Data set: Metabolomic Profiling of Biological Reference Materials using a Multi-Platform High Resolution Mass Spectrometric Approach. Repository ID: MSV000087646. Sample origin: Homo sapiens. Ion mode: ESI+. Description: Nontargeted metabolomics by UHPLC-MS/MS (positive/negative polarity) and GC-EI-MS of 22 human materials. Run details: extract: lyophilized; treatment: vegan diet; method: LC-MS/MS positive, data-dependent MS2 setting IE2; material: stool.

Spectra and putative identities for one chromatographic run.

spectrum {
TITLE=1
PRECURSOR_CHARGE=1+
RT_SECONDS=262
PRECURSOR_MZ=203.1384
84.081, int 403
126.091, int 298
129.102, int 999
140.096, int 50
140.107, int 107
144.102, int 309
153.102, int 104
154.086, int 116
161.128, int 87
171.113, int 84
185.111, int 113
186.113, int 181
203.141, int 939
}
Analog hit: N-alpha-acetyllysine | CC(O)=NC(CCCCN)C(=O)O | [M+H]+ | delta +14.0157 | +CH2. So [M+H]+ of C9H18N2O3. The link is tentative.
Fragment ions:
  203.141 C9H19N2O3+ (precursor)
  186.113 C9H16NO3+ loss of NH3
  171.113 C8H15N2O2+ loss of CH4O
  161.128 C7H17N2O2+ loss of C2H2O
  154.086 C8H12NO2+ loss of CH7NO
  153.102 C8H13N2O+ loss of CH6O2
  144.102 C7H14NO2+ loss of C2H5NO
  140.107 C8H14NO+ loss of CH5NO2
  129.102 C6H13N2O+ loss of C3H6O2
  126.091 C7H12NO+ loss of C2H7NO2
  84.081 C5H10N+ loss of C4H9NO3

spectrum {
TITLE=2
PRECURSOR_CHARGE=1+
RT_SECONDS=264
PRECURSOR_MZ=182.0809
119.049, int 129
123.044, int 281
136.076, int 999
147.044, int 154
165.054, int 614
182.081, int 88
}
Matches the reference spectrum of Tyrosine. Formula C9H11NO3, ion [M+H]+, structure C(=O)(O)C(N)Cc1ccc(O)cc1.
Fragment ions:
  182.081 C9H12NO3+ (precursor)
  165.054 C9H9O3+ loss of NH3
  147.044 C9H7O2+ loss of H2O + NH3
  136.076 C8H10NO+ loss of CH2O2
  123.044 C7H7O2+ loss of C2H5NO
  119.049 C8H7O+ loss of CH5NO2

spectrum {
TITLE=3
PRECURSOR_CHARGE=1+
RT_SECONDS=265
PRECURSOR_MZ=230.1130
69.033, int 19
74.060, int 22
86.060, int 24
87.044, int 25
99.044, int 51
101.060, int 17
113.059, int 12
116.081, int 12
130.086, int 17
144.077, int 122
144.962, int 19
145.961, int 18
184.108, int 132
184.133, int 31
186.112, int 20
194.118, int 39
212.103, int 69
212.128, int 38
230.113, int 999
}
Likely formula C9H15N3O4 ([M+H]+, ion C9H16N3O4+). Confidence 0.87.
Fragment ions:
  230.113 C9H16N3O4+ (precursor)
  212.103 C9H14N3O3+ loss of H2O
  184.108 C8H14N3O2+ loss of CH2O2
  144.077 C5H10N3O2+ loss of C4H6O2
  130.086 C6H12NO2+ loss of C3H4N2O2
  116.081 C4H10N3O+ loss of C5H6O3
  113.059 C6H9O2+ loss of C3H7N3O2
  101.060 C5H9O2+ loss of C4H7N3O2
  99.044 C5H7O2+ loss of C4H9N3O2
  87.044 C4H7O2+ loss of C5H9N3O2
  86.060 C4H8NO+ loss of C5H8N2O3
  74.060 C3H8NO+ loss of C6H8N2O3
  69.033 C4H5O+ loss of C5H11N3O3

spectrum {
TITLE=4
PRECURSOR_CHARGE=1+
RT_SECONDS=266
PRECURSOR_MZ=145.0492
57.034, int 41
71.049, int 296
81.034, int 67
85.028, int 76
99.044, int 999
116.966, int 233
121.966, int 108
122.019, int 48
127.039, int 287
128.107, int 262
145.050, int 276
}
The ion is C6H9O4+. Confidence 1.00.
Fragment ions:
  145.050 C6H9O4+ (precursor)
  127.039 C6H7O3+ loss of H2O
  99.044 C5H7O2+ loss of CH2O2
  85.028 C4H5O2+ loss of C2H4O2
  81.034 C5H5O+ loss of CH2O2 + H2O
  71.049 C4H7O+ loss of C2H2O3
  57.034 C3H5O+ loss of C3H4O3

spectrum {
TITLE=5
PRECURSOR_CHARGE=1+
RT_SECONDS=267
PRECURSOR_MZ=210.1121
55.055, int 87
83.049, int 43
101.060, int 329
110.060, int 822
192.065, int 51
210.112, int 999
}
The ion is C11H16NO3+. Confidence 0.99.
Fragment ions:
  210.112 C11H16NO3+ (precursor)
  110.060 C6H8NO+ loss of C5H8O2
  101.060 C5H9O2+ loss of C6H7NO
  83.049 C5H7O+ loss of C6H9NO2
  55.055 C4H7+ loss of C7H9NO3
